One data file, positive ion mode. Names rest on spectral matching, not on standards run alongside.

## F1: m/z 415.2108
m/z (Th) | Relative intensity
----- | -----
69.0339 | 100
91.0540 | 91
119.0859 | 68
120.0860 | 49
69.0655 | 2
Composition C24H31O6+; not identified further. (p = 0.92). It comes off at 11.1 min.
Candidates for C24H32O7 [M+H-H2O]+, with the chance of each: 0.26 Schizandrin, COc1cc2c(c(OC)c1OC)-c1c(cc(OC)c(OC)c1OC)CC(C)(O)C(C)C2; 0.04 C=C1C(=O)C23C(OC(=O)C=CC)C1CCC2C12COC3(O)C(O)C1C(C)(C)CCC2O; 0.70 none of these
Assigned peaks: 69.0339 C4H5O+; 91.0540 C7H7+; 119.0859 C9H11+

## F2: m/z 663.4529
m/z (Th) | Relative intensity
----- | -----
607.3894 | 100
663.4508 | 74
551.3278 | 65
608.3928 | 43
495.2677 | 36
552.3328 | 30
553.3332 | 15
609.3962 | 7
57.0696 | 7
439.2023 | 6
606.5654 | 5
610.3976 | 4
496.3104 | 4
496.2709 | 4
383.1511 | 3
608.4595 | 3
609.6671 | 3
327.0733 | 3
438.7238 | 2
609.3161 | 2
Tris(2,4-di-tert-butylphenyl)phosphate, C42H63O4P, [M+H]+, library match (level 2). SMILES CC(C)(C)c1cc(C(C)(C)C)ccc1OP(=O)(Oc1ccc(C(C)(C)C)cc1C(C)(C)C)Oc1ccc(C(C)(C)C)cc1C(C)(C)C. It comes off at 11.9 min.
Assigned peaks: 439.2023 C26H32O4P+; 495.2677 C30H40O4P+; 551.3278 C34H48O4P+; 607.3894 C38H56O4P+ loss of C4H8; 663.4508 precursor

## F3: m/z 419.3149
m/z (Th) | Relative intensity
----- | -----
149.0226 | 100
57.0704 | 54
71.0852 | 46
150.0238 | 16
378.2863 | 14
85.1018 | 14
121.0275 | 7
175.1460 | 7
[M+H]+ of Diisononyl phthalate (C26H42O4); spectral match. CC(C)CCCCCCOC(=O)c1ccccc1C(=O)OCCCCCCC(C)C Alternative with the same formula: Maxacalcitol (C=C1C(=CC=C2CCCC3(C)C2CCC3C(C)OCCC(C)(C)O)CC(O)CC1O). It comes off at 10.7 min.
Assigned peaks: 57.0704 C4H9+; 71.0852 C5H11+; 85.1018 C6H13+; 121.0275 C7H5O2+; 149.0226 C8H5O3+

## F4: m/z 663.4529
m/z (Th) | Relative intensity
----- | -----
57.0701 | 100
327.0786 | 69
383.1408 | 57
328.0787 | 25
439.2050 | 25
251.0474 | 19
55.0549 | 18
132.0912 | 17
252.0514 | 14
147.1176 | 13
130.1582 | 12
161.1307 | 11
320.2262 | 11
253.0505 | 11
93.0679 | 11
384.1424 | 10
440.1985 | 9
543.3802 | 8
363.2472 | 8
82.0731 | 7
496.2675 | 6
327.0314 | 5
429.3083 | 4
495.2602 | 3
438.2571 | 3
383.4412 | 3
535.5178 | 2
Ion C42H64O4P+, likely [M+H]+ of C42H63O4P; structure open. (p = 0.93). It comes off at 12.1 min.
Candidates for C42H63O4P [M+H]+, with the chance of each: 0.27 Tris(2,4-di-tert-butylphenyl)phosphate, CC(C)(C)c1ccc(OP(=O)(Oc2ccc(C(C)(C)C)cc2C(C)(C)C)Oc2ccc(C(C)(C)C)cc2C(C)(C)C)c(C(C)(C)C)c1; 0.05 tris[2-(2,4,4-trimethylpentan-2-yl)phenyl] phosphate, CC(C)(C)CC(C)(C)c1ccccc1OP(=O)(Oc1ccccc1C(C)(C)CC(C)(C)C)Oc1ccccc1C(C)(C)CC(C)(C)C; 0.03 tris[4-(2,4,4-trimethylpentan-2-yl)phenyl] phosphate, CC(C)(C)CC(C)(C)c1ccc(OP(=O)(Oc2ccc(C(C)(C)CC(C)(C)C)cc2)Oc2ccc(C(C)(C)CC(C)(C)C)cc2)cc1; 0.65 none of these
Assigned peaks: 55.0549 C4H7+; 57.0701 C4H9+; 147.1176 C11H15+; 251.0474 C12H12O4P+; 383.1408 C22H24O4P+; 439.2050 C26H32O4P+

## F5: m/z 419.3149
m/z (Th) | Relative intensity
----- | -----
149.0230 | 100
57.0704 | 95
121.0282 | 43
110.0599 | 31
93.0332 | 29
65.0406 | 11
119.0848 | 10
[M+H]+, C26H42O4, C(CCCCCC(C)C)OC(=O)c1ccccc1C(=O)OCCCCCCC(C)C, Diisononyl phthalate [level 2] A positional isomer or stereoisomer could give the same spectrum. It comes off at 11.7 min.
Assigned peaks: 57.0704 C4H9+; 93.0332 C6H5O+; 121.0282 C7H5O2+; 149.0230 C8H5O3+

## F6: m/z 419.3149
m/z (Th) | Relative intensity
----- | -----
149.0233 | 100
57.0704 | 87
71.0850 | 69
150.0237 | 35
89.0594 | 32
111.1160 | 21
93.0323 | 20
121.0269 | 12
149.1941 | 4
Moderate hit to Diisononyl phthalate, CC(C)CCCCCCOC(=O)c1ccccc1C(=O)OCCCCCCC(C)C; C26H42O4 as [M+H]+. The formula is firmer than the structure. It comes off at 11.7 min.
Assigned peaks: 57.0704 C4H9+; 71.0850 C5H11+; 149.0233 C8H5O3+

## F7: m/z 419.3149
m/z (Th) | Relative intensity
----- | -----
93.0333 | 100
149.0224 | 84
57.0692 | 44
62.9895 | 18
Composition C26H43O4+; not identified further. (p = 1.00). It comes off at 11.3 min.
Candidates for C26H42O4 [M+H]+, with the chance of each: 0.13 Diisononyl phthalate, CC(C)CCCCCCOC(=O)c1ccccc1C(=O)OCCCCCCC(C)C; 0.04 Octyl decyl phthalate, CCCCCCCCCCOC(=O)c1ccccc1C(=O)OCCCCCCCC; 0.04 bis(3-ethylheptan-2-yl) benzene-1,2-dicarboxylate, CCCCC(CC)C(C)OC(=O)c1ccccc1C(=O)OC(C)C(CC)CCCC; 0.03 CCCCCCC(CCC)COC(=O)c1ccccc1C(=O)OCCC(CC)CC; 0.76 none of these
Assigned peaks: 57.0692 C4H9+; 93.0333 C6H5O+; 149.0224 C8H5O3+

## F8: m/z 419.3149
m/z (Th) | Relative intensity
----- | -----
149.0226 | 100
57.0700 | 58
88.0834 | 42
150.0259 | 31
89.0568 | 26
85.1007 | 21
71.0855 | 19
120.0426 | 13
Ion C26H43O4+, likely [M+H]+ of C26H42O4; structure open. (p = 0.95). It comes off at 10.9 min.
Candidates for C26H42O4 [M+H]+, with the chance of each: 0.29 Maxacalcitol, C=C1C(=CC=C2CCCC3(C)C2CCC3C(C)OCCC(C)(C)O)CC(O)CC1O; 0.14 Diisononyl phthalate, CC(C)CCCCCCOC(=O)c1ccccc1C(=O)OCCCCCCC(C)C; 0.04 Octyl decyl phthalate, CCCCCCCCCCOC(=O)c1ccccc1C(=O)OCCCCCCCC; 0.04 bis(4,5,5-trimethylhexyl) benzene-1,2-dicarboxylate, CC(CCCOC(=O)c1ccccc1C(=O)OCCCC(C)C(C)(C)C)C(C)(C)C; 0.03 2-(16-methylheptadecoxycarbonyl)benzoic acid, CC(C)CCCCCCCCCCCCCCCOC(=O)c1ccccc1C(=O)O; 0.46 none of these
Assigned peaks: 57.0700 C4H9+; 71.0855 C5H11+; 85.1007 C6H13+; 149.0226 C8H5O3+

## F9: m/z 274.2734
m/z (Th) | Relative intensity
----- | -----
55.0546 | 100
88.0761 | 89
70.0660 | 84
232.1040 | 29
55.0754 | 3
Ion C16H36NO2+, likely [M+H]+ of C16H35NO2; structure open. (p = 0.94). It comes off at 12.1 min.
Candidates, with the chance of each: 0.32 Lauryldiethanolamine, CCCCCCCCCCCCN(CCO)CCO as [M+H]+; 0.12 Palmitic acid, CCCCCCCCCCCCCCCC(=O)O as [M+NH4]+; 0.56 none of these
Assigned peaks: 55.0546 C4H7+; 70.0660 C4H8N+; 88.0761 C4H10NO+

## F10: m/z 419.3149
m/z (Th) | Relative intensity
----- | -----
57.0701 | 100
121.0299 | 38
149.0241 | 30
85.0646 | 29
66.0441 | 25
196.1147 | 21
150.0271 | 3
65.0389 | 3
Ion C26H43O4+, likely [M+H]+ of C26H42O4; structure open. (p = 0.93). It comes off at 10.7 min.
Candidates for C26H42O4 [M+H]+, with the chance of each: 0.25 Diisononyl phthalate, CC(C)CCCCCCOC(=O)c1ccccc1C(=O)OCCCCCCC(C)C; 0.09 Bis(3,5,5-trimethylhexyl) phthalate, CC(CCOC(=O)c1ccccc1C(=O)OCCC(C)CC(C)(C)C)CC(C)(C)C; 0.09 CC(C)CCCCCCCCOC(=O)c1ccccc1C(=O)OCCCCC(C)C; 0.07 CC(C)CCCCCCCOC(=O)c1ccccc1C(=O)OCCCCCC(C)C; 0.05 Octyl decyl phthalate, CCCCCCCCCCOC(=O)c1ccccc1C(=O)OCCCCCCCC; 0.45 none of these
Assigned peaks: 57.0701 C4H9+; 85.0646 C5H9O+; 149.0241 C8H5O3+

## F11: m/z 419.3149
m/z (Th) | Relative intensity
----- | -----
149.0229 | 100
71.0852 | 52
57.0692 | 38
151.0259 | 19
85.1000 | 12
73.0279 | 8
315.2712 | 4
Level 2: Diisononyl phthalate | C26H42O4 | [M+H]+ | CC(C)CCCCCCOC(=O)c1ccccc1C(=O)OCCCCCCC(C)C The isomer Maxacalcitol (C=C1C(=CC=C2CCCC3(C)C2CCC3C(C)OCCC(C)(C)O)CC(O)CC1O) fits about as well. It comes off at 12.1 min.
Assigned peaks: 57.0692 C4H9+; 71.0852 C5H11+; 149.0229 C8H5O3+

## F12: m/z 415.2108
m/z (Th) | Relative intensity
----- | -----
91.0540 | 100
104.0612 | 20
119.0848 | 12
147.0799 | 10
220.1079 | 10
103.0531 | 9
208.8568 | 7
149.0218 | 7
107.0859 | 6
Composition C24H31O6+; not identified further. (p = 0.95). It comes off at 11.7 min.
Candidates, with the chance of each: 0.29 Schizandrin, COc1cc2c(c(OC)c1OC)-c1c(cc(OC)c(OC)c1OC)CC(C)(O)C(C)C2 as [M+H-H2O]+; 0.04 C=CCOC1C(OC)OC(CO)C(OCc2ccccc2)C1OCc1ccccc1 as [M+H]+; 0.67 none of these
Assigned peaks: 91.0540 C7H7+; 104.0612 C8H8+•; 107.0859 C8H11+; 119.0848 C9H11+; 147.0799 C10H11O+

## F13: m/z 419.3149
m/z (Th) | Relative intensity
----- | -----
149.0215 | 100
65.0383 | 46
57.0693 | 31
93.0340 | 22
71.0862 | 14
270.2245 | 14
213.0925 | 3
Level 2: Diisononyl phthalate | C26H42O4 | [M+H]+ | C(CCCCCC(C)C)OC(=O)c1ccccc1C(=O)OCCCCCCC(C)C Isomers are not excluded. It comes off at 12.2 min.
Assigned peaks: 57.0693 C4H9+; 65.0383 C5H5+; 71.0862 C5H11+; 93.0340 C6H5O+

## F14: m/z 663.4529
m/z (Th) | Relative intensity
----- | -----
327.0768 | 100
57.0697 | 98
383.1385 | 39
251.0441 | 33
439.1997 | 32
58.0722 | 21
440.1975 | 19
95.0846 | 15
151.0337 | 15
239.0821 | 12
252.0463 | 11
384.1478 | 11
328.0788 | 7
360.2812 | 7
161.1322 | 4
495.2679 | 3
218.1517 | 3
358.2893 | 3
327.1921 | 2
Ion C42H64O4P+, likely [M+H]+ of C42H63O4P; structure open. Class: Organic phosphoric acids and derivatives. (p = 0.94). It comes off at 12.2 min.
Candidates for C42H63O4P [M+H]+, with the chance of each: 0.45 Tris(2,4-di-tert-butylphenyl)phosphate, CC(C)(C)c1ccc(OP(=O)(Oc2ccc(C(C)(C)C)cc2C(C)(C)C)Oc2ccc(C(C)(C)C)cc2C(C)(C)C)c(C(C)(C)C)c1; 0.05 tris[2-(2,4,4-trimethylpentan-2-yl)phenyl] phosphate, CC(C)(C)CC(C)(C)c1ccccc1OP(=O)(Oc1ccccc1C(C)(C)CC(C)(C)C)Oc1ccccc1C(C)(C)CC(C)(C)C; 0.50 none of these
Assigned peaks: 57.0697 C4H9+; 95.0846 C7H11+; 161.1322 C12H17+; 239.0821 C12H16O3P+; 327.0768 C18H16O4P+; 383.1385 C22H24O4P+; 384.1478 C22H25O4P+•

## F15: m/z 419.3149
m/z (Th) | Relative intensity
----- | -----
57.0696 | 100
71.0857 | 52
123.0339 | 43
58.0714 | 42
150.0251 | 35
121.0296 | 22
Ion C26H43O4+, likely [M+H]+ of C26H42O4; structure open. (p = 0.95). It comes off at 12.1 min.
Candidates for C26H42O4 [M+H]+, with the chance of each: 0.49 Diisononyl phthalate, CC(C)CCCCCCOC(=O)c1ccccc1C(=O)OCCCCCCC(C)C; 0.07 Bis(3,5,5-trimethylhexyl) phthalate, CC(CCOC(=O)c1ccccc1C(=O)OCCC(C)CC(C)(C)C)CC(C)(C)C; 0.05 CC(C)CCCCCCCOC(=O)c1ccccc1C(=O)OCCCCCC(C)C; 0.39 none of these
Assigned peaks: 57.0696 C4H9+; 71.0857 C5H11+

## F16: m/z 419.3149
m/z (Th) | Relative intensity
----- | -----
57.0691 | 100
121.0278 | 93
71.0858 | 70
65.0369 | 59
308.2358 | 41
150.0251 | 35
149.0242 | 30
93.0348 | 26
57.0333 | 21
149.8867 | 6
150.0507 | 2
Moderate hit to Diisononyl phthalate, CC(C)CCCCCCOC(=O)c1ccccc1C(=O)OCCCCCCC(C)C; C26H42O4 as [M+H]+. The formula is firmer than the structure. It comes off at 11.4 min.
Assigned peaks: 57.0691 C4H9+; 71.0858 C5H11+; 121.0278 C7H5O2+; 149.0242 C8H5O3+

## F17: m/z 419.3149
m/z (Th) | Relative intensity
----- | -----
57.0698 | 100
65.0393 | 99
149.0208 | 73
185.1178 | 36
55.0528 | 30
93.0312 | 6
Ion C26H43O4+, likely [M+H]+ of C26H42O4; structure open. (p = 0.92). It comes off at 11.5 min.
Candidates for C26H42O4 [M+H]+, with the chance of each: 0.25 Diisononyl phthalate, CC(C)CCCCCCOC(=O)c1ccccc1C(=O)OCCCCCCC(C)C; 0.09 Bis(3,5,5-trimethylhexyl) phthalate, CC(CCOC(=O)c1ccccc1C(=O)OCCC(C)CC(C)(C)C)CC(C)(C)C; 0.09 CC(C)CCCCCCCCOC(=O)c1ccccc1C(=O)OCCCCC(C)C; 0.07 CC(C)CCCCCCCOC(=O)c1ccccc1C(=O)OCCCCCC(C)C; 0.05 Octyl decyl phthalate, CCCCCCCCCCOC(=O)c1ccccc1C(=O)OCCCCCCCC; 0.45 none of these
Assigned peaks: 57.0698 C4H9+; 65.0393 C5H5+; 185.1178 C10H17O3+

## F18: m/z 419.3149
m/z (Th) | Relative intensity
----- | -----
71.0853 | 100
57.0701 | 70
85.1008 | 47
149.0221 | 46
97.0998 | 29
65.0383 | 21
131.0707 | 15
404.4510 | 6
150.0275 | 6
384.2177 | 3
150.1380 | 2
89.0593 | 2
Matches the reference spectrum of Diisononyl phthalate. Formula C26H42O4, ion [M+H]+, structure CC(C)CCCCCCOC(=O)c1ccccc1C(=O)OCCCCCCC(C)C. Regioisomers cannot be ruled out by MS2. It comes off at 12.1 min.
Assigned peaks: 57.0701 C4H9+; 65.0383 C5H5+; 71.0853 C5H11+; 85.1008 C6H13+

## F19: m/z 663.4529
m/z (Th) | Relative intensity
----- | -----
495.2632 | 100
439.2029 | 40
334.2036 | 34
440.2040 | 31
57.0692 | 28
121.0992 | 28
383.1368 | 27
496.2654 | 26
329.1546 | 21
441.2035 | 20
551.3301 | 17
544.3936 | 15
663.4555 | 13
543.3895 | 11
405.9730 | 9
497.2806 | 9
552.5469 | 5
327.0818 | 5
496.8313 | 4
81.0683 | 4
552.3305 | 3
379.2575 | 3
Composition C42H64O4P+; not identified further. (p = 0.96). It comes off at 12.2 min.
Candidates for C42H63O4P [M+H]+, with the chance of each: 0.31 Tris(2,4-di-tert-butylphenyl)phosphate, CC(C)(C)c1ccc(OP(=O)(Oc2ccc(C(C)(C)C)cc2C(C)(C)C)Oc2ccc(C(C)(C)C)cc2C(C)(C)C)c(C(C)(C)C)c1; 0.05 tris(2,6-ditert-butylphenyl) phosphate, CC(C)(C)c1cccc(C(C)(C)C)c1OP(=O)(Oc1c(C(C)(C)C)cccc1C(C)(C)C)Oc1c(C(C)(C)C)cccc1C(C)(C)C; 0.04 tris(2,3-ditert-butylphenyl) phosphate, CC(C)(C)c1cccc(OP(=O)(Oc2cccc(C(C)(C)C)c2C(C)(C)C)Oc2cccc(C(C)(C)C)c2C(C)(C)C)c1C(C)(C)C; 0.60 none of these
Assigned peaks: 57.0692 C4H9+; 439.2029 C26H32O4P+; 495.2632 C30H40O4P+; 497.2806 C30H42O4P+; 551.3301 C34H48O4P+; 663.4555 precursor

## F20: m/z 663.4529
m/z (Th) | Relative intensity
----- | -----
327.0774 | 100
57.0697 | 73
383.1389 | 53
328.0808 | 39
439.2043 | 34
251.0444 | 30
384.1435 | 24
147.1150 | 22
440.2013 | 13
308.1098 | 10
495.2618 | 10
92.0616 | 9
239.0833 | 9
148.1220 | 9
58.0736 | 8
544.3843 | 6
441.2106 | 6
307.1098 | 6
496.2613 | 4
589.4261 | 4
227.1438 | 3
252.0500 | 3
Ion C42H64O4P+, likely [M+H]+ of C42H63O4P; structure open. (p = 0.95). It comes off at 11.9 min.
Candidates for C42H63O4P [M+H]+, with the chance of each: 0.46 Tris(2,4-di-tert-butylphenyl)phosphate, CC(C)(C)c1ccc(OP(=O)(Oc2ccc(C(C)(C)C)cc2C(C)(C)C)Oc2ccc(C(C)(C)C)cc2C(C)(C)C)c(C(C)(C)C)c1; 0.05 tris[2-(2,4,4-trimethylpentan-2-yl)phenyl] phosphate, CC(C)(C)CC(C)(C)c1ccccc1OP(=O)(Oc1ccccc1C(C)(C)CC(C)(C)C)Oc1ccccc1C(C)(C)CC(C)(C)C; 0.49 none of these
Assigned peaks: 57.0697 C4H9+; 239.0833 C12H16O3P+; 307.1098 C16H20O4P+; 327.0774 C18H16O4P+; 383.1389 C22H24O4P+; 439.2043 C26H32O4P+

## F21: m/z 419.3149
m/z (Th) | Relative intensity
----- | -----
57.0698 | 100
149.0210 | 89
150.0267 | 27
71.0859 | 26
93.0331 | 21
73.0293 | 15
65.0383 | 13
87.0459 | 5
[M+H]+ of Diisononyl phthalate (C26H42O4); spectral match. CC(C)CCCCCCOC(=O)c1ccccc1C(=O)OCCCCCCC(C)C Regioisomers cannot be ruled out by MS2. It comes off at 11.4 min.
Assigned peaks: 57.0698 C4H9+; 65.0383 C5H5+; 71.0859 C5H11+; 93.0331 C6H5O+

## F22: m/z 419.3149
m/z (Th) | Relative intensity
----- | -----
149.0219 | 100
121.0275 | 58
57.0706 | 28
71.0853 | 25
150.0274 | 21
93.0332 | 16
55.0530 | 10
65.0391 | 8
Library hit: Diisononyl phthalate; C26H42O4; [M+H]+; CC(C)CCCCCCOC(=O)c1ccccc1C(=O)OCCCCCCC(C)C. Stereochemistry is not determined. It comes off at 10.7 min.
Assigned peaks: 57.0706 C4H9+; 65.0391 C5H5+; 71.0853 C5H11+; 93.0332 C6H5O+; 121.0275 C7H5O2+

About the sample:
Instrument: 6545 Q-TOF LC/MS
Sample metadata: run type: blank; method: Agilent 6545 Q-TOF LC/MS
Study: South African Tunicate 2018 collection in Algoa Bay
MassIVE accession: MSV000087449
